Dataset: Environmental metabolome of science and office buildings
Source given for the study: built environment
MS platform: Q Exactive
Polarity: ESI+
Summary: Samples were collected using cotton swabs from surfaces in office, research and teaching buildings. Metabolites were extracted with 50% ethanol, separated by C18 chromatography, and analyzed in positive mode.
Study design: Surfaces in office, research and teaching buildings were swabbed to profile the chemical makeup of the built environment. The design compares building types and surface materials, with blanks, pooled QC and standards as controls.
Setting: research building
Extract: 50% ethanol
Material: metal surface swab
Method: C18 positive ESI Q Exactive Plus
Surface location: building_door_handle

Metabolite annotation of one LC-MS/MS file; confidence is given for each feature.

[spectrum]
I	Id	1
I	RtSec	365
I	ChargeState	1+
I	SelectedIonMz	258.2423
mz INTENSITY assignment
57.070 6.9 C4H9+
58.065 69.9 C3H8N+
62.060 4.4 C2H8NO+
71.086 4.9 C5H11+
76.076 100.0 C3H10NO+
85.101 3.2
95.085 4.5 C7H11+
240.232 17.3 C15H30NO+ loss of H2O
241.216 4.1 C15H29O2+ loss of NH3
258.242 25.0 precursor
Result: Ion C15H32NO2+, likely [M+H]+ of C15H31NO2; structure open. Class: Fatty Acyls. Confidence 0.99.
Chance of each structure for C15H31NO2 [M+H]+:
  Lauric isopropanolamide, CCCCCCCCCCCC(=O)NCC(C)O 30%
  N-(3-hydroxypropyl)dodecanamide, CCCCCCCCCCCC(=O)NCCCO 3%
  other 67%

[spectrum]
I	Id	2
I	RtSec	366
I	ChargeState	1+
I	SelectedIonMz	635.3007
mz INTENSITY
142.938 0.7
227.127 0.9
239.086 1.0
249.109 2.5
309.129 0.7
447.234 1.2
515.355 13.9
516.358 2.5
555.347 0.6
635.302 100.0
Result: No confident match or formula.

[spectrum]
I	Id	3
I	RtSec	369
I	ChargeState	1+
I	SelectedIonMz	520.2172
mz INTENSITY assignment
99.044 4.7 C5H7O2+
105.033 10.2 C7H5O+
149.059 100.0 C9H9O2+
150.063 4.6
184.073 33.5 C9H12O4+•
193.086 15.2 C11H13O3+
293.102 5.3 C15H17O6+
337.128 5.6 C17H21O7+
Result: Level 4: C26H30O10 | [M+NH4]+.

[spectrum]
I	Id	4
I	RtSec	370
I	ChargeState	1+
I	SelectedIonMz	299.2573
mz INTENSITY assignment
57.070 73.9 C4H9+
67.054 42.7 C5H7+
69.070 50.0 C5H9+
71.085 82.1 C5H11+
81.070 100.0 C6H9+
83.085 66.9 C6H11+
95.085 90.4 C7H11+
97.101 74.3 C7H13+
109.101 56.2 C8H13+
155.143 45.7 C10H19O+
Result: Ion formula C18H35O3+; adduct and structure open. Class: Fatty Acyls. Confidence 1.00.

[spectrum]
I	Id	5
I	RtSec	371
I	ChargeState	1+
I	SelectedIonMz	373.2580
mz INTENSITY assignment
83.085 48.3 C6H11+
85.028 28.3 C4H5O2+
93.070 9.1 C7H9+
111.080 34.4 C7H11O+
118.086 52.0
129.091 9.3 C7H13O2+
139.075 10.6 C8H11O2+
157.086 15.8 C8H13O3+
175.096 100.0 C8H15O4+
255.231 80.9 C16H31O2+
Result: Ion C20H37O6+, likely [M+H]+ of C20H36O6; structure open. Class: Fatty Acyls. Confidence 0.96.
Chance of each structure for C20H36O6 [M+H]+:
  O=C(O)CCCCCCCCCCCOC(=O)CCCCCCC(=O)O (in silico) 9%
  CCCCCCCCCCC(OC(=O)CCCCCCC(=O)O)C(=O)O (in silico) 3%
  other 88%

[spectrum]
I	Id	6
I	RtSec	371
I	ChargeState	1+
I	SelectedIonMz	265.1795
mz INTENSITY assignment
71.086 13.4 C5H11+
83.085 9.9 C6H11+
95.085 10.4 C7H11+
99.080 11.8 C6H11O+
135.080 8.9 C9H11O+
147.080 31.7 C10H11O+
165.091 31.1 C10H13O2+
195.101 20.2 C11H15O3+ loss of C5H10
247.169 10.3 C16H23O2+ loss of H2O
265.180 100.0 precursor
Result: Ion formula C16H25O3+; adduct and structure open. Confidence 1.00.

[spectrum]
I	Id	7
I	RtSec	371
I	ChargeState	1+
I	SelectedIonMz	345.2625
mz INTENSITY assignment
55.054 18.5 C4H7+
69.070 19.5 C5H9+
95.085 15.8 C7H11+
97.101 16.7 C7H13+
101.060 100.0 C5H9O2+
111.044 41.7 C6H7O2+
129.054 37.9 C6H9O3+
147.065 33.6 C6H11O4+
211.205 18.1 C14H27O+
309.242 23.9 C19H33O3+ loss of 2 H2O
Result: Ion C19H37O5+, likely [M+H]+ of C19H36O5; structure open. Confidence 0.96.

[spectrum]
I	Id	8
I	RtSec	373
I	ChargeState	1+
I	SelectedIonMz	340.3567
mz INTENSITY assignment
57.070 4.6 C4H9+
69.983 1.3
81.070 1.7 C6H9+
85.065 10.6 C5H9O+
95.085 2.9 C7H11+
107.085 1.0 C8H11+
109.101 1.1 C8H13+
155.143 4.2 C10H19O+
186.221 1.6 C12H28N+
340.357 100.0 precursor
Result: Ion C22H46NO+, likely [M]+ of C22H46NO; structure open. Confidence 0.85.

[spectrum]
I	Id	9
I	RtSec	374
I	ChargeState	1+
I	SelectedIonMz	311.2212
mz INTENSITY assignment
81.070 12.1 C6H9+
95.085 17.4 C7H11+
101.060 25.3 C5H9O2+
109.101 12.3 C8H13+
111.044 31.8 C6H7O2+
129.054 28.6 C6H9O3+
147.065 14.8 C6H11O4+
275.200 9.0 C18H27O2+ loss of 2 H2O
293.211 100.0 C18H29O3+ loss of H2O
294.214 10.1
Result: Ion formula C18H31O4+; adduct and structure open. Confidence 0.98.

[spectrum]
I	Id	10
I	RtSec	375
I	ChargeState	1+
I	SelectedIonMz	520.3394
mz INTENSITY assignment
60.081 4.6 C3H10N+
86.096 15.6 C5H12N+
104.107 82.3 C5H14NO+
125.000 5.5 C2H6O4P+
149.059 3.4
184.073 100.0 C5H15NO4P+
502.329 6.7 C26H49NO6P+ loss of H2O
520.339 26.1 precursor
Result: Level 3: LPC 18:2 | C26H50NO7P | [M+H]+. Double-bond position and branching are not determined.

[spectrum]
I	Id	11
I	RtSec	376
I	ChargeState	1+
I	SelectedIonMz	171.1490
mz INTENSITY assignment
55.054 2.6 C4H7+
72.044 30.8 C3H6NO+ loss of C6H13N
83.085 7.6 C6H11+ loss of C3H8N2O
84.044 11.7 C4H6NO+ loss of C5H13N
89.071 59.1 C3H9N2O+ loss of C6H10
130.050 22.5
130.966 2.8
148.018 3.9
148.977 7.7
171.149 100.0 precursor
Result: Ion C9H19N2O+, likely [M+H]+ of C9H18N2O; structure open. Confidence 0.91.
Chance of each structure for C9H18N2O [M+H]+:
  3-Cyclohexyl-1,1-dimethylurea, CN(C)C(=O)NC1CCCCC1 14%
  other 86%

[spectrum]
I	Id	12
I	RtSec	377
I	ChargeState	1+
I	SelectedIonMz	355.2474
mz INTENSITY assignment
55.054 23.9 C4H7+
69.070 15.0 C5H9+
83.049 23.1 C5H7O+
95.085 16.1 C7H11+
101.060 95.3 C5H9O2+
111.044 100.0 C6H7O2+
129.054 70.0 C6H9O3+
147.065 36.7 C6H11O4+
191.179 29.3 C14H23+
209.190 26.0 C14H25O+
Result: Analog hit: 6,15-diketo-13,14-dihydroprostaglandinf1alpha | CCCCCC(=O)CCC1C(O)CC(O)C1CC(=O)CCCCC(=O)O | [M+H-H2O]+ | delta +2.0157 | +H2. 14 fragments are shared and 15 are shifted. That gives C20H35O5+. The link is tentative.

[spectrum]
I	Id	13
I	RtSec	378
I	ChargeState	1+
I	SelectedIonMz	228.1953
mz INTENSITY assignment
69.070 25.0 C5H9+
81.070 40.3 C6H9+
83.085 50.7 C6H11+
95.085 100.0 C7H11+
97.101 34.1 C7H13+
100.112 38.6 C6H14N+
109.101 70.5 C8H13+
163.965 40.1
175.148 76.7 C13H19+ loss of 2 H2O + NH3
193.159 39.1 C13H21O+ loss of H2O + NH3
Result: Ion formula C13H26NO2+; adduct and structure open. Class: Fatty Acyls. Confidence 1.00.

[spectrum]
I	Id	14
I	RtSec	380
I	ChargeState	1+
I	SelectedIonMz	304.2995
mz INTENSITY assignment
58.065 14.1 C3H8N+
91.054 42.6 C7H7+
92.057 1.5
113.060 7.0
212.237 24.3 C14H30N+ loss of C7H8
213.240 1.8
304.299 100.0 precursor
Result: Benzododecinium, CCCCCCCCCCCC[N+](C)(C)Cc1ccccc1 or a close isomer (C21H38N, [M]+). Class: Benzene and substituted derivatives. Confidence 0.97.
Chance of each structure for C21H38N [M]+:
  Benzododecinium, CCCCCCCCCCCC[N+](C)(C)Cc1ccccc1 49%
  other 51%

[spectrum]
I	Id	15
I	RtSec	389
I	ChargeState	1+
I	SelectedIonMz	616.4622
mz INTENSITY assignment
57.070 16.6 C4H9+
71.086 19.3 C5H11+
85.101 22.8 C6H13+
87.044 7.1 C4H7O2+
89.060 100.0 C4H9O2+
130.086 5.6
133.086 55.4 C6H13O3+
177.112 18.7 C8H17O4+
459.280 5.8 C20H43O11+
599.436 6.9 C30H63O11+ loss of NH3
Result: Ion formula C30H66NO11+; adduct and structure open. Class: Organooxygen compounds. Confidence 0.99.

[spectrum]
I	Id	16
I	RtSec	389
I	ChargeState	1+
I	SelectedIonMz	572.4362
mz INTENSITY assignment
57.070 15.7 C4H9+
71.085 21.2 C5H11+
85.101 21.4 C6H13+
87.044 6.4 C4H7O2+
89.060 100.0 C4H9O2+
130.086 5.4
133.086 59.8 C6H13O3+
177.112 20.8 C8H17O4+
415.253 9.1 C18H39O10+
555.410 10.2 C28H59O10+ loss of NH3
Result: Ion formula C28H62NO10+; adduct and structure open. Class: Organooxygen compounds. Confidence 1.00.

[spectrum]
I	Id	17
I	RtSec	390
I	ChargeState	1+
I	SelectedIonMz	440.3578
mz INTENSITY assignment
57.070 16.5 C4H9+
71.086 19.8 C5H11+
85.101 20.1 C6H13+
89.060 100.0 C4H9O2+
130.086 5.1
133.086 53.7 C6H13O3+
177.112 17.7 C8H17O4+
283.175 30.7 C12H27O7+
399.177 7.4
423.331 23.8 C22H47O7+ loss of NH3
Result: Ion C22H50NO7+, likely [M+NH4]+ of C22H46O7; structure open. Class: Organooxygen compounds. Confidence 0.98.
Chance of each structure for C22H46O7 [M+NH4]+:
  CCCCCCCCCCOCCOCCOCCOCCOCCOCCO 45%
  CC(C)CCCCCCCOCCOCCOCCOCCOCCOCCO 6%
  other 49%

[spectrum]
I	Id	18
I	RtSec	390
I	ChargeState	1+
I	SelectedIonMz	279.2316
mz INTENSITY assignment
67.054 65.3 C5H7+
81.070 95.6 C6H9+
95.085 100.0 C7H11+
109.101 38.7 C8H13+
121.101 10.3 C9H13+
123.117 28.4 C9H15+
137.132 21.8 C10H17+
149.023 16.4
173.132 11.7
279.231 46.4 precursor
Result: Ion formula C18H31O2+; adduct and structure open. Class: Fatty Acyls. Confidence 1.00.

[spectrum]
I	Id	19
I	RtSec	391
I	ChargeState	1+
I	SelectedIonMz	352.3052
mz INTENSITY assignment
57.070 20.6 C4H9+
71.086 24.0 C5H11+
85.101 26.3 C6H13+
89.060 100.0
107.070 7.0 C4H11O3+
133.086 42.2
177.112 11.9
195.123 49.5 C8H19O5+
335.279 52.8 C18H39O5+ loss of NH3
336.282 7.0
Result: Ion C18H42NO5+, likely [M+NH4]+ of C18H38O5; structure open. Class: Organooxygen compounds. Confidence 0.96.
Chance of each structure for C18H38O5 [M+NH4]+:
  2-[2-[2-(2-decoxyethoxy)ethoxy]ethoxy]ethanol, CCCCCCCCCCOCCOCCOCCOCCO 37%
  2-[2-[2-[2-(8-methylnonoxy)ethoxy]ethoxy]ethoxy]ethanol, CC(C)CCCCCCCOCCOCCOCCOCCO 5%
  other 58%

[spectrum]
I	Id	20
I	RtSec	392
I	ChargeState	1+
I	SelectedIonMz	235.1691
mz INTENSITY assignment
57.070 13.1 C4H9+
71.086 4.5 C5H11+
81.070 3.2 C6H9+
95.085 4.9 C7H11+
99.080 3.6 C6H11O+
107.085 2.7 C8H11+
147.117 2.5 C11H15+ loss of C4H8O2
179.106 20.1 C11H15O2+ loss of C4H8
217.195 5.9
235.169 100.0 precursor
Result: Ion formula C15H23O2+; adduct and structure open. Confidence 1.00.

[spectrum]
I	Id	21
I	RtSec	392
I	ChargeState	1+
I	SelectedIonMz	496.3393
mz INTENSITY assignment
60.081 4.1 C3H10N+
81.070 3.4
86.096 13.8 C5H12N+
95.085 5.1 C7H11+
104.107 76.6 C5H14NO+
125.000 4.0 C2H6O4P+
184.073 100.0 C5H15NO4P+
227.201 3.9
478.329 6.8 C24H49NO6P+ loss of H2O
496.344 33.8 precursor
Result: Level 3: LPC 16:0 | C24H50NO7P | [M+H]+.

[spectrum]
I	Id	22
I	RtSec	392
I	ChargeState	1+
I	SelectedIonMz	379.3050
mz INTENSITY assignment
57.070 25.9 C4H9+
71.085 33.2 C5H11+
85.101 27.3 C6H13+
89.060 100.0 C4H9O2+
130.086 7.2
133.086 47.8 C6H13O3+
177.112 9.0 C8H17O4+
239.149 16.4 C10H23O6+
338.108 9.3
361.244 10.1
Result: Ion formula C20H43O6+; adduct and structure open. Class: Organooxygen compounds. Confidence 1.00.

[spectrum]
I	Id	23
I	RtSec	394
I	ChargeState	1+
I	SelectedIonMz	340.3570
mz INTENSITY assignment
71.049 8.4 C4H7O+
81.070 6.0 C6H9+
85.101 6.0 C6H13+
95.085 8.3 C7H11+
113.096 5.8 C7H13O+
155.143 100.0 C10H19O+
156.146 5.8
186.222 14.4 C12H28N+
296.295 26.6 C19H38NO+ loss of C3H8
340.357 53.8 precursor
Result: Ion formula C22H46NO+; adduct and structure open. Confidence 0.99.

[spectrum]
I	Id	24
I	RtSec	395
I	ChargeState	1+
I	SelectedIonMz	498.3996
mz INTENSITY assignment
57.070 12.5 C4H9+
59.049 100.0 C3H7O+
89.060 6.2 C4H9O2+
115.112 19.3 C7H15O+
117.091 11.1 C6H13O2+
173.153 30.2 C10H21O2+
231.195 4.6 C13H27O3+
481.375 3.4
Result: Ion C25H56NO8+, likely [M+NH4]+ of C25H52O8; structure open. Class: Organooxygen compounds. Confidence 0.97.
Chance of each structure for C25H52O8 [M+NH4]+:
  CCCCOCC(C)OCC(C)OCC(C)OCC(C)OCC(C)OCC(C)OCC(C)O 36%
  CCCCOC(C)COC(C)COC(C)COC(C)COC(C)COC(C)COC(C)CO 7%
  CCC(C)OCC(C)OCC(C)OCC(C)OCC(C)OCC(C)OCC(C)OCC(C)O 5%
  CC(C)COC(C)COC(C)COC(C)COC(C)COC(C)COC(C)COC(C)CO 4%
  other 48%

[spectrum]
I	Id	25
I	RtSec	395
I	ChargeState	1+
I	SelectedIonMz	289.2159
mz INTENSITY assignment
81.070 24.7 C6H9+
95.085 20.3 C7H11+
107.085 20.5 C8H11+
121.101 15.2 C9H13+
133.101 14.5 C10H13+
147.116 22.8 C11H15+
149.132 26.0 C11H17+
161.132 19.9 C12H17+
175.148 27.1 C13H19+
289.216 100.0 precursor
Result: Ion formula C19H29O2+; adduct and structure open. Confidence 1.00.

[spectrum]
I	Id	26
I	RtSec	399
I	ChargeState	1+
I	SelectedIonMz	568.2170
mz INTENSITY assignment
105.033 11.8 C7H5O+
149.060 100.0 C9H9O2+
150.063 4.3
193.086 25.2 C11H13O3+
Result: Ion C30H34NO10+, likely [M+NH4]+ of C30H30O10; structure open. Confidence 0.99.
Chance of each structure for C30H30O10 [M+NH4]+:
  O=C(OCCOCCOC(=O)c1ccccc1C(=O)OCCOCCOC(=O)c1ccccc1)c1ccccc1 (in silico) 19%
  other 81%

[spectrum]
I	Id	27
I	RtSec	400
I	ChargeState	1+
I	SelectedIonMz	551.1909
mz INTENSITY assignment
105.033 15.6 C7H5O+
149.060 100.0 C9H9O2+
150.063 5.3
193.086 16.5 C11H13O3+
Result: Ion formula C30H31O10+; adduct and structure open. Class: Benzene and substituted derivatives. Confidence 0.99.

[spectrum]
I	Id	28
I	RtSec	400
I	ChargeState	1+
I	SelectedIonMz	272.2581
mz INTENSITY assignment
57.070 7.0 C4H9+
62.060 100.0 C2H8NO+
71.086 5.7 C5H11+
85.101 3.1 C6H13+
95.085 3.8 C7H11+
254.247 3.4 C16H32NO+ loss of H2O
255.231 11.1
272.258 22.8 precursor
Result: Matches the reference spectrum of Myristoyl Ethanolamide. Formula C16H33NO2, ion [M+H]+, structure C(=O)(CCCCCCCCCCCCC)NCCO. In shorthand, NAE 14:0. The spectrum does not place double bonds or branches. Class: Organic nitrogen compounds / Organonitrogen compounds.

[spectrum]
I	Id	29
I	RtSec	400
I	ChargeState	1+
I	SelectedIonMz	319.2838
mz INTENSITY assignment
57.070 33.2 C4H9+
71.085 27.6 C5H11+
85.101 19.6 C6H13+
89.060 100.0
107.070 7.1 C4H11O3+
130.086 6.6
133.086 20.2
151.096 34.6 C6H15O4+
Result: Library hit: Triethylene Glycol Monododecyl Ether; C18H38O4; [M+H]+; CCCCCCCCCCCCOCCOCCOCCO. Branching and double-bond position are not determined by this spectrum.

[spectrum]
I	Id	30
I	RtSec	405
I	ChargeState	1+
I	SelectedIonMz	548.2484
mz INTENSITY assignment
89.060 9.5 C4H9O2+
105.033 29.5 C7H5O+
113.060 5.5 C6H9O2+
133.086 3.7
149.059 65.7 C9H9O2+
163.075 100.0 C10H11O2+
164.078 5.0
193.086 9.2 C11H13O3+
351.143 13.3 C18H23O7+
Result: Ion C28H38NO10+, likely [M+NH4]+ of C28H34O10; structure open. Class: Benzene and substituted derivatives. Confidence 0.96.

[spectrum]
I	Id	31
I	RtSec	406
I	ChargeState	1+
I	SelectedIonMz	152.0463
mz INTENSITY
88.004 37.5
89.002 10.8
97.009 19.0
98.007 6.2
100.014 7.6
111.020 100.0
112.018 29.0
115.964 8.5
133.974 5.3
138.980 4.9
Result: Unassigned.

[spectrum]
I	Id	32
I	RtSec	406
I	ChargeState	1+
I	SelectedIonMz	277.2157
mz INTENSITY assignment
67.054 26.9 C5H7+
69.070 26.3 C5H9+
81.033 23.1 C5H5O+
81.070 35.5 C6H9+
93.070 34.9 C7H9+
95.049 26.9 C6H7O+
107.085 26.4 C8H11+
151.112 47.7 C10H15O+
235.169 24.3 C15H23O2+ loss of C3H6
277.216 100.0 precursor
Result: Ion formula C18H29O2+; adduct and structure open. Confidence 1.00.

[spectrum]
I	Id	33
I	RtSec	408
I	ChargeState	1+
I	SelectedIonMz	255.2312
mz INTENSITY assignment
57.070 100.0 C4H9+
69.070 69.0 C5H9+
71.086 84.7 C5H11+
81.070 69.0 C6H9+
83.085 91.4 C6H11+
95.085 69.7 C7H11+
97.101 71.7 C7H13+
135.117 67.0 C10H15+
149.132 50.0
219.210 87.7 C16H27+ loss of 2 H2O
Result: Ion formula C16H31O2+; adduct and structure open. Class: Fatty Acyls. Confidence 1.00.

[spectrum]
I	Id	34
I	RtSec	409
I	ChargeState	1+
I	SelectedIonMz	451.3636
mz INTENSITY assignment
57.070 30.7 C4H9+
71.085 30.5 C5H11+
73.065 5.9 C4H9O+
85.101 21.1 C6H13+
89.060 100.0
119.085 7.8 C9H11+
130.086 6.4
133.086 45.0
177.112 12.5
283.175 5.5 C12H27O7+
Result: Ion formula C24H51O7+; adduct and structure open. Class: Organooxygen compounds. Confidence 1.00.

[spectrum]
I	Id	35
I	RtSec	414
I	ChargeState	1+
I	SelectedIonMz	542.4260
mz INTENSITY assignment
57.070 23.2 C4H9+
71.085 21.8 C5H11+
73.065 7.1 C4H9O+
85.101 21.4 C6H13+
89.060 100.0 C4H9O2+
133.086 53.4 C6H13O3+
163.075 9.5 C10H11O2+
177.112 19.3 C8H17O4+
243.231 8.1 C15H31O2+
525.399 14.6 C27H57O9+ loss of NH3
Result: Ion formula C27H60NO9+; adduct and structure open. Class: Organooxygen compounds. Confidence 1.00.

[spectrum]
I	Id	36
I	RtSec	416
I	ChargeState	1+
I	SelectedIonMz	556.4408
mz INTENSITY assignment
57.070 42.8 C4H9+
59.049 92.5 C3H7O+
71.085 33.7 C5H11+
85.101 26.5 C6H13+
89.060 100.0 C4H9O2+
115.112 19.2 C7H15O+
133.086 67.5 C6H13O3+
173.153 30.2 C10H21O2+
177.112 25.0 C8H17O4+
539.414 20.9 C28H59O9+ loss of NH3
Result: Ion formula C28H62NO9+; adduct and structure open. Class: Organooxygen compounds. Confidence 1.00.

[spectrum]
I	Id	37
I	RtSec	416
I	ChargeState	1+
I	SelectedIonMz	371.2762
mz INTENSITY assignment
57.070 4.0 C4H9+
83.085 1.6 C6H11+
95.085 1.8 C7H11+
97.101 3.1 C7H13+
109.101 1.7 C8H13+
125.096 3.3 C8H13O+
127.112 1.8 C8H15O+
189.112 2.4 C9H17O4+
283.263 32.6 C18H35O2+ loss of CH5NaO3
371.277 100.0 precursor
Result: Ion C19H40NaO5+, likely [M+Na]+ of C19H40O5; structure open. Class: Organooxygen compounds. This ion alone may not settle the call. Confidence 0.91.

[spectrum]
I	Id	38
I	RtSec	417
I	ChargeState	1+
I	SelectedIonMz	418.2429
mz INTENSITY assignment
123.007 6.3
141.018 37.3 C6H5O4+
159.029 41.7 C6H7O5+
169.013 41.6 C7H5O5+
187.023 100.0 C7H7O6+
215.018 51.0 C8H7O7+
225.075 6.2 C11H13O5+
243.086 12.4 C11H15O6+
271.081 43.7
299.148 10.7 C15H23O6+
Result: Ion C20H36NO8+, likely [M+NH4]+ of C20H32O8; structure open. Class: Carboxylic acids and derivatives. Confidence 0.98.
